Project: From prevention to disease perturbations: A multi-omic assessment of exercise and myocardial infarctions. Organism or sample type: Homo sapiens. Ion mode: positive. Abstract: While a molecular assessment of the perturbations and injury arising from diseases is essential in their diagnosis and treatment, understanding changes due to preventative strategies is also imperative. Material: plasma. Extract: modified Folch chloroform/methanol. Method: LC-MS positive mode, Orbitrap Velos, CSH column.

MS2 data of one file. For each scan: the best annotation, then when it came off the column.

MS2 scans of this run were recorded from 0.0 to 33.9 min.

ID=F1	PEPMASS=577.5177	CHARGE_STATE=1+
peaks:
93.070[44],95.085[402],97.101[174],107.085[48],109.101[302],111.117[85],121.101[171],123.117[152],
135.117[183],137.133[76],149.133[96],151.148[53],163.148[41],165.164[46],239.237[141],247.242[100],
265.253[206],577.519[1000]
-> Ion formula C37H69O4+; adduct and structure open. Class: Glycerolipids. Confidence 1.00. Retention 28.0 min.
Fragment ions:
  m/z 93.070 C7H9+
  m/z 95.085 C7H11+
  m/z 97.101 C7H13+
  m/z 107.085 C8H11+
  m/z 109.101 C8H13+
  m/z 111.117 C8H15+
  m/z 121.101 C9H13+
  m/z 123.117 C9H15+
  m/z 135.117 C10H15+
  m/z 137.133 C10H17+
  m/z 149.133 C11H17+
  m/z 151.148 C11H19+
  m/z 163.148 C12H19+
  m/z 165.164 C12H21+
  m/z 239.237 C16H31O+
  m/z 247.242 C18H31+
  m/z 265.253 C18H33O+
  m/z 577.519 C37H69O4+ (precursor)

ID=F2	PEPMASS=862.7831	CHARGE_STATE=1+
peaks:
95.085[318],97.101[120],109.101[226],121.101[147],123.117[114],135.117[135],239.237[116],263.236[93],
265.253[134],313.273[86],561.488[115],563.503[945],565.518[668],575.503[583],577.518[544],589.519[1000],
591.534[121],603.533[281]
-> triacylglycerol; TG 51:2; C54H100O6; [M+NH4]+. Sum composition; the individual chains are not resolved. Retention 27.9 min.
Fragment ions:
  m/z 95.085 C7H11+
  m/z 97.101 C7H13+
  m/z 109.101 C8H13+
  m/z 121.101 C9H13+
  m/z 123.117 C9H15+
  m/z 135.117 C10H15+
  m/z 239.237 C16H31O+
  m/z 263.236 C18H31O+
  m/z 265.253 C18H33O+
  m/z 313.273 C19H37O3+
  m/z 561.488 C36H65O4+
  m/z 563.503 C36H67O4+
  m/z 565.518 C36H69O4+
  m/z 575.503 C37H67O4+
  m/z 577.518 C37H69O4+
  m/z 589.519 C38H69O4+
  m/z 591.534 C38H71O4+
  m/z 603.533 C39H71O4+

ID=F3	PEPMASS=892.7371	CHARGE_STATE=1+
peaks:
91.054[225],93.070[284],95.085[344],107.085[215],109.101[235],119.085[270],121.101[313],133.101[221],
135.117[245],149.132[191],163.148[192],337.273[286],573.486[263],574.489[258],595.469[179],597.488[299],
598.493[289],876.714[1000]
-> Level 3: TG 54:8 | C57H94O6 | [M+NH4]+. Retention 26.0 min.
Fragment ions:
  m/z 91.054 C7H7+
  m/z 93.070 C7H9+
  m/z 95.085 C7H11+
  m/z 107.085 C8H11+
  m/z 109.101 C8H13+
  m/z 119.085 C9H11+
  m/z 121.101 C9H13+
  m/z 133.101 C10H13+
  m/z 135.117 C10H15+
  m/z 149.132 C11H17+
  m/z 163.148 C12H19+
  m/z 337.273 C21H37O3+
  m/z 573.486 C37H65O4+
  m/z 597.488 C39H65O4+
  m/z 598.493 C39H66O4+•

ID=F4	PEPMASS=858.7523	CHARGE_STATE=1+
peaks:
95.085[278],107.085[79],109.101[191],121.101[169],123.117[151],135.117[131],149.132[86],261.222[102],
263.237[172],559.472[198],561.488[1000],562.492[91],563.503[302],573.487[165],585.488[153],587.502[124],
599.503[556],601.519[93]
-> Level 3: TG 51:4 | C54H96O6 | [M+NH4]+. Retention 26.9 min.
Fragment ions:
  m/z 95.085 C7H11+
  m/z 107.085 C8H11+
  m/z 109.101 C8H13+
  m/z 121.101 C9H13+
  m/z 123.117 C9H15+
  m/z 135.117 C10H15+
  m/z 149.132 C11H17+
  m/z 261.222 C18H29O+
  m/z 263.237 C18H31O+
  m/z 559.472 C36H63O4+
  m/z 561.488 C36H65O4+
  m/z 563.503 C36H67O4+
  m/z 573.487 C37H65O4+
  m/z 585.488 C38H65O4+
  m/z 587.502 C38H67O4+
  m/z 599.503 C39H67O4+
  m/z 601.519 C39H69O4+

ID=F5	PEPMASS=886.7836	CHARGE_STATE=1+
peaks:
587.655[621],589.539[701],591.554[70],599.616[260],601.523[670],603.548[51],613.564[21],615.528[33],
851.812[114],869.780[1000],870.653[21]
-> Ion formula C56H104NO6+; adduct and structure open. Confidence 1.00. Retention 27.3 min.
Fragment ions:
  m/z 589.539 C35H73O6+
  m/z 869.780 C56H103NO5+•

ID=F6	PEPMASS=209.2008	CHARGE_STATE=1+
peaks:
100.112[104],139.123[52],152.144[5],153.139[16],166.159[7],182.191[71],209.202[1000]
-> C13H25N2+; most likely C13H24N2 as [M+H]+. No structure assigned. Confidence 0.82. Retention 28.7 min.
Fragment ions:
  m/z 100.112 C6H14N+
  m/z 139.123 C8H15N2+ (C5H10 lost)
  m/z 152.144 C10H18N+ (C3H7N lost)
  m/z 153.139 C9H17N2+ (C4H8 lost)
  m/z 166.159 C11H20N+ (C2H5N lost)
  m/z 182.191 C12H24N+ (HCN lost)
  m/z 209.202 C13H25N2+ (precursor)

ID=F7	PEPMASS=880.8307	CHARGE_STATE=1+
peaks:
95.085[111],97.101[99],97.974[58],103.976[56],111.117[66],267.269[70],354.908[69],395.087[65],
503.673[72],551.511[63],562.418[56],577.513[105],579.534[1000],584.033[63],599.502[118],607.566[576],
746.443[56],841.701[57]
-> triacylglycerol; TG 52:0; C55H106O6; [M+NH4]+. Retention 29.2 min.
Fragment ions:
  m/z 95.085 C7H11+
  m/z 97.101 C7H13+
  m/z 111.117 C8H15+
  m/z 267.269 C18H35O+
  m/z 579.534 C37H71O4+
  m/z 607.566 C39H75O4+

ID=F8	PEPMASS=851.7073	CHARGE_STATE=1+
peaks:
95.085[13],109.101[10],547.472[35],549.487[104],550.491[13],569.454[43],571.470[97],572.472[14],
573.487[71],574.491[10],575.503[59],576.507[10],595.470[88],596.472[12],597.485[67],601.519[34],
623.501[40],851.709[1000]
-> C53H96NaO6+; most likely C53H96O6 as [M+Na]+. No structure assigned. Confidence 0.93. Retention 27.1 min.
Fragment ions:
  m/z 95.085 C7H11+
  m/z 109.101 C8H13+
  m/z 547.472 C35H63O4+
  m/z 549.487 C35H65O4+
  m/z 573.487 C37H65O4+
  m/z 575.503 C37H67O4+
  m/z 595.470 C37H64NaO4+
  m/z 597.485 C37H66NaO4+
  m/z 601.519 C39H69O4+
  m/z 623.501 C39H68NaO4+
  m/z 851.709 C53H96NaO6+ (precursor)

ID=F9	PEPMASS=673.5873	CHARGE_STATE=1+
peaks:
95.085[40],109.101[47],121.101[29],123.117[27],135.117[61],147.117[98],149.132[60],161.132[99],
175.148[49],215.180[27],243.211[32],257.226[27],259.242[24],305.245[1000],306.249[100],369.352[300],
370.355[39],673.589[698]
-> C45H78NaO2+; most likely C45H78O2 as [M+Na]+. No structure assigned. Confidence 0.97. Retention 29.1 min.
Fragment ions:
  m/z 109.101 C8H13+
  m/z 135.117 C10H15+
  m/z 147.117 C11H15+
  m/z 149.132 C11H17+
  m/z 161.132 C12H17+
  m/z 175.148 C13H19+
  m/z 305.245 C18H34NaO2+
  m/z 369.352 C27H45+
  m/z 673.589 C45H78NaO2+ (precursor)

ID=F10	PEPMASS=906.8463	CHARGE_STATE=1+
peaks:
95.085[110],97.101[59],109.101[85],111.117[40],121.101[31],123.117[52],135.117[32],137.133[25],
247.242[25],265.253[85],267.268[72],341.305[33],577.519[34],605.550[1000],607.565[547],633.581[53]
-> [M+NH4]+ of TG 54:1, C57H108O6 (rule-based lipid annotation). Only the total of carbons and double bonds is known. Retention 29.2 min.
Fragment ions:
  m/z 95.085 C7H11+
  m/z 97.101 C7H13+
  m/z 109.101 C8H13+
  m/z 111.117 C8H15+
  m/z 123.117 C9H15+
  m/z 265.253 C18H33O+
  m/z 267.268 C18H35O+
  m/z 605.550 C39H73O4+
  m/z 607.565 C39H75O4+
  m/z 633.581 C41H77O4+

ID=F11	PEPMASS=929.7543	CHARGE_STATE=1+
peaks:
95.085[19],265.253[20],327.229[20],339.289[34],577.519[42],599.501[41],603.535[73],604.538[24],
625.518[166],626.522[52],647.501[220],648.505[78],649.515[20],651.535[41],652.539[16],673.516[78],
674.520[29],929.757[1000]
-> C59H102NaO6+; most likely C59H102O6 as [M+Na]+. No structure assigned. Confidence 0.96. Retention 27.4 min.
Fragment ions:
  m/z 95.085 C7H11+
  m/z 265.253 C18H33O+
  m/z 327.229 C20H32NaO2+
  m/z 339.289 C21H39O3+
  m/z 577.519 C37H69O4+
  m/z 603.535 C39H71O4+
  m/z 649.515 C41H70NaO4+
  m/z 651.535 C43H71O4+
  m/z 673.516 C43H70NaO4+
  m/z 929.757 C59H102NaO6+ (precursor)

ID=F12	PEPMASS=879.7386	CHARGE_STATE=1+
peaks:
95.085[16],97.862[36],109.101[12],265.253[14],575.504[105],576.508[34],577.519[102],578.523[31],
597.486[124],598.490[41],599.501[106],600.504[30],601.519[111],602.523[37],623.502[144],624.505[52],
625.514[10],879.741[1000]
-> C55H100NaO6+; most likely C55H100O6 as [M+Na]+. No structure assigned. Confidence 0.99. Retention 27.6 min.
Fragment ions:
  m/z 95.085 C7H11+
  m/z 109.101 C8H13+
  m/z 265.253 C18H33O+
  m/z 575.504 C37H67O4+
  m/z 577.519 C37H69O4+
  m/z 601.519 C39H69O4+
  m/z 623.502 C39H68NaO4+
  m/z 879.741 C55H100NaO6+ (precursor)

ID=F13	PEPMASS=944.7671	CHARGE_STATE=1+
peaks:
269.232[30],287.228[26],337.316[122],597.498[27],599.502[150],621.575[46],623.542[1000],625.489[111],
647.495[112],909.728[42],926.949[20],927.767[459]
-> Ion formula C61H102NO6+; adduct and structure open. Confidence 1.00. Retention 26.4 min.
Fragment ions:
  m/z 599.502 C39H67O4+
  m/z 623.542 C45H69N+•
  m/z 927.767 C61H101NO5+•

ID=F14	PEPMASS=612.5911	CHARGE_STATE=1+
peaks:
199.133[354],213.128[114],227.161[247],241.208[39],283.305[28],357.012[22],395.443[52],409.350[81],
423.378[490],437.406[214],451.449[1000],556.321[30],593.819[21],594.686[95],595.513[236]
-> Ion formula C38H78NO4+; adduct and structure open. Confidence 0.99. Retention 26.0 min.
Fragment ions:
  m/z 199.133 C11H19O3+
  m/z 451.449 C30H59O2+
Chance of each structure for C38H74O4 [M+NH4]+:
  Glycol distearate, CCCCCCCCCCCCCCCCCC(=O)OCCOC(=O)CCCCCCCCCCCCCCCCC (0.22)
  something else (0.78)

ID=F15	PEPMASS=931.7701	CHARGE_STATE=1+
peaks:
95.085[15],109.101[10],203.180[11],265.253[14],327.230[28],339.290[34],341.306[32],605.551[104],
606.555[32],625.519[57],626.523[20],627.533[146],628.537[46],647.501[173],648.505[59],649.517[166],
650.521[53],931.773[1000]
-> C59H104NaO6+; most likely C59H104O6 as [M+Na]+. No structure assigned. Class: Glycerolipids. Confidence 0.97. Retention 27.9 min.
Fragment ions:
  m/z 95.085 C7H11+
  m/z 109.101 C8H13+
  m/z 203.180 C15H23+
  m/z 265.253 C18H33O+
  m/z 327.230 C20H32NaO2+
  m/z 339.290 C21H39O3+
  m/z 341.306 C21H41O3+
  m/z 605.551 C39H73O4+
  m/z 625.519 C41H69O4+
  m/z 647.501 C41H68NaO4+
  m/z 931.773 C59H104NaO6+ (precursor)

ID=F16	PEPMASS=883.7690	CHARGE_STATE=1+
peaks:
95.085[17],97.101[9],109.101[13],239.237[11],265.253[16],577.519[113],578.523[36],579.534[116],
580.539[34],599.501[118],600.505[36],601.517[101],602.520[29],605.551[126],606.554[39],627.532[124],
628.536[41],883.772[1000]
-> C55H104NaO6+; most likely C55H104O6 as [M+Na]+. No structure assigned. Confidence 0.99. Retention 28.6 min.
Fragment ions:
  m/z 95.085 C7H11+
  m/z 97.101 C7H13+
  m/z 109.101 C8H13+
  m/z 239.237 C16H31O+
  m/z 265.253 C18H33O+
  m/z 577.519 C37H69O4+
  m/z 579.534 C37H71O4+
  m/z 599.501 C37H68NaO4+
  m/z 605.551 C39H73O4+
  m/z 627.532 C39H72NaO4+
  m/z 883.772 C55H104NaO6+ (precursor)

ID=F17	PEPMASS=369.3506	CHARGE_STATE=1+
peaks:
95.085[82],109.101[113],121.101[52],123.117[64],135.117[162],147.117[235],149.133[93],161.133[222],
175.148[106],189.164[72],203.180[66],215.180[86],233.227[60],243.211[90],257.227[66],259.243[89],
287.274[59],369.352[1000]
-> Ion formula C27H45+; adduct and structure open. Confidence 1.00. Retention 27.7 min.
Fragment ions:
  m/z 95.085 C7H11+
  m/z 109.101 C8H13+
  m/z 121.101 C9H13+
  m/z 123.117 C9H15+
  m/z 135.117 C10H15+
  m/z 147.117 C11H15+
  m/z 149.133 C11H17+
  m/z 161.133 C12H17+
  m/z 175.148 C13H19+
  m/z 189.164 C14H21+
  m/z 203.180 C15H23+
  m/z 215.180 C16H23+
  m/z 233.227 C17H29+
  m/z 243.211 C18H27+
  m/z 257.227 C19H29+
  m/z 259.243 C19H31+
  m/z 287.274 C21H35+ (C6H10 lost)
  m/z 369.352 C27H45+ (precursor)

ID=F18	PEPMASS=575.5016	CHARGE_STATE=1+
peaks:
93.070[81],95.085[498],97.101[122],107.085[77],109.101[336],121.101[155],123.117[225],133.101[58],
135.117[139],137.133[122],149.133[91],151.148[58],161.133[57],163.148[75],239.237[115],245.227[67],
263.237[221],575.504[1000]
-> Ion formula C37H67O4+; adduct and structure open. Confidence 0.99. Retention 27.6 min.
Fragment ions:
  m/z 93.070 C7H9+
  m/z 95.085 C7H11+
  m/z 97.101 C7H13+
  m/z 107.085 C8H11+
  m/z 109.101 C8H13+
  m/z 121.101 C9H13+
  m/z 123.117 C9H15+
  m/z 133.101 C10H13+
  m/z 135.117 C10H15+
  m/z 137.133 C10H17+
  m/z 149.133 C11H17+
  m/z 151.148 C11H19+
  m/z 161.133 C12H17+
  m/z 163.148 C12H19+
  m/z 239.237 C16H31O+
  m/z 245.227 C18H29+
  m/z 263.237 C18H31O+
  m/z 575.504 C37H67O4+ (precursor)

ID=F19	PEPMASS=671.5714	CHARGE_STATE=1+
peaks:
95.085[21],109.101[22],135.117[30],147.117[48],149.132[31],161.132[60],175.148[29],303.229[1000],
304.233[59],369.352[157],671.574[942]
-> Level 3: C45H76O2 | [M+Na]+ | CE 18:2 or isomer. Retention 28.5 min.
Fragment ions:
  m/z 161.132 C12H17+
  m/z 303.229 C18H32NaO2+
  m/z 369.352 C27H45+
  m/z 671.574 C45H76NaO2+ (precursor)
